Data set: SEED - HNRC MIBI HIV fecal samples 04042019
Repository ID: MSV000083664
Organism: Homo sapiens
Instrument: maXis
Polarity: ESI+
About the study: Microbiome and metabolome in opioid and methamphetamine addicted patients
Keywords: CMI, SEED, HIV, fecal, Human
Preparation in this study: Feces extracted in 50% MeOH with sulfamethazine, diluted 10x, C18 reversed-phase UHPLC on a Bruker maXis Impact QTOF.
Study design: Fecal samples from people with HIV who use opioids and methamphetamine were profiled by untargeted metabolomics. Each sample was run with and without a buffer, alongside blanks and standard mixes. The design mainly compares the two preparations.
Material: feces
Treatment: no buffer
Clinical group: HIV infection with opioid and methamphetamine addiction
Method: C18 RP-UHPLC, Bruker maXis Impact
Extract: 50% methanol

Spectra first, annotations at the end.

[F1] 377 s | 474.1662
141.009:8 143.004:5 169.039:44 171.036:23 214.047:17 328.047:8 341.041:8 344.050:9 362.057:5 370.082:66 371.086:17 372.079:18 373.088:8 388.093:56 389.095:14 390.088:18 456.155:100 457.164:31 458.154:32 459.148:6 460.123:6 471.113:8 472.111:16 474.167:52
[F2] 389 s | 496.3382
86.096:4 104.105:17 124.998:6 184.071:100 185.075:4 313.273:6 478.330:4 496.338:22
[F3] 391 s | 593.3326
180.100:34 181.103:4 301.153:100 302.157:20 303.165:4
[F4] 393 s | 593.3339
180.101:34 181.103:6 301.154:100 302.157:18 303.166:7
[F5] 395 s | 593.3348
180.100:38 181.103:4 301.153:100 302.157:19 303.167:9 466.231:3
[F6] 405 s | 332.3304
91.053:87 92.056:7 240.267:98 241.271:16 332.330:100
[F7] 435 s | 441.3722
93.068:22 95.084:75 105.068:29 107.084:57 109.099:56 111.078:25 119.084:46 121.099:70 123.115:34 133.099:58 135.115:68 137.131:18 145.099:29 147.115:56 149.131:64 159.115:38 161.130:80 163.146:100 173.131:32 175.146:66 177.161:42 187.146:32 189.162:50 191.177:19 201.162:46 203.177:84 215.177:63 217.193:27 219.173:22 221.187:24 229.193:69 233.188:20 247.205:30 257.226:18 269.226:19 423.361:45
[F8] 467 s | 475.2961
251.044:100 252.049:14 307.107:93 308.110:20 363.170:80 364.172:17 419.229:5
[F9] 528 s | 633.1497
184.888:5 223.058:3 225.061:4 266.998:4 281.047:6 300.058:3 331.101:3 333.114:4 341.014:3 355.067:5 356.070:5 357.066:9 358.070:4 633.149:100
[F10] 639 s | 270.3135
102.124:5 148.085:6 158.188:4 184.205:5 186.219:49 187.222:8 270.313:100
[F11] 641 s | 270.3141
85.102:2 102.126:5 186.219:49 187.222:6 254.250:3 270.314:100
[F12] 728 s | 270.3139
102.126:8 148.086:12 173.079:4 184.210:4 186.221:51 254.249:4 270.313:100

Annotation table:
F1 (474.1662): Precursor ion composition C24H21FN7O3+; no structure assigned.
Peaks:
m/z 141.009 C5H2FN2O2+
m/z 214.047 C12H8NO3+
m/z 372.079 C18H10N7O3+
m/z 456.155 C24H19FN7O2+
m/z 474.167 C24H21FN7O3+ precursor
F2 (496.3382): lysophosphatidylcholine; LPC 16:0; C24H50NO7P; [M+H]+. The spectrum gives chain length, not branching or attachment site.
Peaks:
m/z 86.096 C5H12N+
m/z 104.105 C5H14NO+
m/z 124.998 C2H6O4P+
m/z 184.071 C5H15NO4P+
m/z 496.338 C24H51NO7P+ precursor
F3 (593.3326): Composition C33H45N4O6+; not identified further. Class: Tetrapyrroles and derivatives.
Peaks:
m/z 180.100 C10H14NO2+
m/z 303.165 C17H23N2O3+
F4 (593.3339): Composition C33H45N4O6+; not identified further. Class: Tetrapyrroles and derivatives.
Peaks:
m/z 180.101 C10H14NO2+
m/z 303.166 C17H23N2O3+
F5 (593.3348): Likely formula C33H44N4O6 ([M+H]+, ion C33H45N4O6+). Class: Tetrapyrroles and derivatives.
Peaks:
m/z 180.100 C10H14NO2+
m/z 303.167 C17H23N2O3+
Candidates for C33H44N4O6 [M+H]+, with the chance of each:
Urobilinogen, CCC1=C(C)C(Cc2[nH]c(Cc3[nH]c(CC4NC(=O)C(C)=C4CC)c(C)c3CCC(=O)O)c(CCC(=O)O)c2C)NC1=O 45%
not listed 55%
F6 (332.3304): Benzyl-dimethyl-tetradecylammonium, CCCCCCCCCCCCCC[N+](C)(C)Cc1ccccc1 or a close isomer (C23H42N, [M]+). Class: Benzene and substituted derivatives.
Peaks:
m/z 91.053 C7H7+
m/z 240.267 C16H34N+
m/z 332.330 C23H42N+ precursor
Candidates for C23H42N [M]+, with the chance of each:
Benzyl-dimethyl-tetradecylammonium, CCCCCCCCCCCCCC[N+](C)(C)Cc1ccccc1 97%
not listed 3%
F7 (441.3722): C30H48O2, seen as [M+H]+. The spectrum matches Soyaspongenol C, CC1(C)C=CC2(C)CCC3(C)C(=CCC4C5(C)CCC(O)C(C)(CO)C5CCC43C)C2C1 (MSI level 2). (Prenol lipids).
Peaks:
m/z 93.068 C7H9+
m/z 95.084 C7H11+
m/z 105.068 C8H9+
m/z 107.084 C8H11+
m/z 109.099 C8H13+
m/z 111.078 C7H11O+
m/z 119.084 C9H11+
m/z 121.099 C9H13+
m/z 123.115 C9H15+
m/z 133.099 C10H13+
m/z 135.115 C10H15+
m/z 137.131 C10H17+
m/z 145.099 C11H13+
m/z 147.115 C11H15+
m/z 149.131 C11H17+
m/z 159.115 C12H15+
m/z 161.130 C12H17+
m/z 163.146 C12H19+
m/z 173.131 C13H17+
m/z 175.146 C13H19+
m/z 177.161 C13H21+
m/z 187.146 C14H19+
m/z 189.162 C14H21+
m/z 191.177 C14H23+
m/z 201.162 C15H21+
m/z 203.177 C15H23+
m/z 215.177 C16H23+
m/z 217.193 C16H25+
m/z 219.173 C15H23O+
m/z 221.187 C15H25O+
m/z 229.193 C17H25+
m/z 233.188 C16H25O+
F8 (475.2961): Likely formula C28H43O4P ([M+H]+, ion C28H44O4P+). Class: Organic phosphoric acids and derivatives.
Peaks:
m/z 251.044 C12H12O4P+
m/z 307.107 C16H20O4P+
m/z 363.170 C20H28O4P+
m/z 419.229 C24H36O4P+
Candidates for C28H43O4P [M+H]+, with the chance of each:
bis(2,4-ditert-butylphenyl) hydrogen phosphate, CC(C)(C)c1ccc(OP(=O)(O)Oc2ccc(C(C)(C)C)cc2C(C)(C)C)c(C(C)(C)C)c1 30%
bis(2,6-ditert-butylphenyl) hydrogen phosphate, CC(C)(C)c1cccc(C(C)(C)C)c1OP(=O)(O)Oc1c(C(C)(C)C)cccc1C(C)(C)C 7%
CC(C)(C)CC(C)(C)c1ccc(OP(=O)(O)Oc2ccc(C(C)(C)CC(C)(C)C)cc2)cc1 4%
bis(3,5-ditert-butylphenyl) hydrogen phosphate, CC(C)(C)c1cc(OP(=O)(O)Oc2cc(C(C)(C)C)cc(C(C)(C)C)c2)cc(C(C)(C)C)c1 3%
not listed 56%
F9 (633.1497): Unassigned.
F10 (270.3135): Composition C18H40N+; not identified further. Class: Organonitrogen compounds.
Peaks:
m/z 158.188 C10H24N+
m/z 184.205 C12H26N+
m/z 186.219 C12H28N+
m/z 270.313 C18H40N+ precursor
F11 (270.3141): Composition C18H40N+; not identified further. Class: Organonitrogen compounds.
Peaks:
m/z 102.126 C6H16N+
m/z 186.219 C12H28N+
m/z 270.314 C18H40N+ precursor
F12 (270.3139): Composition C18H40N+; not identified further. Class: Organonitrogen compounds.
Peaks:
m/z 102.126 C6H16N+
m/z 186.221 C12H28N+
m/z 270.313 C18H40N+ precursor
